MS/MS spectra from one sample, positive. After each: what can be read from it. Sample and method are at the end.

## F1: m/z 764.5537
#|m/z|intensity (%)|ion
1|126.0170|4|C5H4NO3+
2|148.0047|7|
3|149.1366|5|
4|161.1304|5|
5|175.1503|8|
6|177.1239|5|
7|184.0749|100|C12H10NO+
8|185.0787|5|
9|201.1670|20|
10|208.0658|5|
11|215.1831|7|
12|229.1557|4|
13|255.2094|22|C19H27+
14|256.2091|6|
15|288.1185|4|C9H23NO7P+
16|310.2606|5|
17|314.1502|4|C15H25NO4P+
18|321.2576|4|
19|337.2583|13|
20|339.2625|13|C17H40O4P+
21|462.2741|5|C26H41NO4P+
22|463.2651|5|
23|464.2802|39|C22H43NO7P+
24|465.2760|11|C26H42O5P+
25|486.2261|6|
26|486.2724|10|
27|487.2714|9|
28|761.5311|4|
Annotation: Lipid: PC O-36:6 (C44H78NO7P, [M+H]+). Observed at 8.6 min.

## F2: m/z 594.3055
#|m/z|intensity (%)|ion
1|126.0275|7|
2|148.0061|100|C4H6NO3S+
3|204.0337|16|C7H10NO4S+
4|269.1991|7|
5|377.2830|13|
6|399.2699|6|
7|407.2902|11|
8|415.2609|6|
9|425.2987|23|
10|433.2748|10|
11|451.2606|7|
12|502.2984|20|
13|503.3192|9|C28H48NaO4S+ (CHNO4 lost)
14|521.3205|11|
15|524.2844|35|
16|525.2888|12|
17|540.2798|13|
18|542.2224|7|
19|542.2955|32|
20|543.2784|8|
21|558.2686|16|
22|559.2924|13|
23|560.3076|13|
24|561.3140|6|
25|576.2966|28|C29H47NNaO7S+ (H2O lost)
26|577.2781|10|C29H46NaO8S+ (NH3 lost)
27|578.2995|7|
28|594.3029|34|precursor
Annotation: Likely formula C29H49NO8S ([M+Na]+, ion C29H49NNaO8S+). Class: Steroids and steroid derivatives. Estimated probability 0.92. Observed at 4.2 min.

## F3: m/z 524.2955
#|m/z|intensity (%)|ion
1|95.0882|2|
2|98.9833|2|
3|104.1116|12|
4|105.1142|3|
5|125.0017|6|
6|135.1150|2|
7|155.0125|9|
8|172.9887|2|
9|173.0255|7|
10|184.0754|100|C12H10NO+
11|185.0548|2|
12|185.0812|12|
13|217.0367|2|
14|258.1063|3|
15|261.1905|2|
16|265.2531|5|C18H33O+
17|339.1732|2|
18|339.2235|2|
19|339.2862|58|C21H39O3+ (C3H8NO6P lost)
20|340.2891|12|
21|341.2528|2|
22|341.2958|2|
23|352.2801|6|
24|353.2842|3|
25|443.3389|3|
26|504.3493|4|
27|522.2614|2|
28|522.3421|2|
Annotation: [M+H]+ of LPS 18:1, C24H46NO9P. Estimated probability 0.96. Observed at 6.1 min.

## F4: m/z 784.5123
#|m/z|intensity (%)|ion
1|125.0030|2|
2|146.9846|2|
3|148.0074|4|
4|184.0755|100|C12H10NO+
5|185.0736|4|
6|484.1653|1|
7|484.2444|10|C24H39NO7P+
8|485.2495|3|
9|486.2582|4|
10|487.2656|1|
11|502.1977|2|
12|502.2574|11|C24H41NO8P+
13|503.2622|5|
14|504.2053|1|
15|504.2580|1|
16|524.2427|2|
17|525.2431|2|
18|526.2538|7|C26H41NO8P+
19|527.2589|2|
20|601.5143|1|
21|782.4994|5|
Annotation: Likely formula C42H74NO10P ([M+H]+, ion C42H75NO10P+). Class: Glycerophospholipids. Estimated probability 0.93. Observed at 8.4 min.

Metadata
Source given for the study: animalia
Acquired on: maXis
Preparation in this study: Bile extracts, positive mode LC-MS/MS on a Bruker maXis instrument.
Material: bile
Method: positive mode LC-MS/MS, maXis
Study: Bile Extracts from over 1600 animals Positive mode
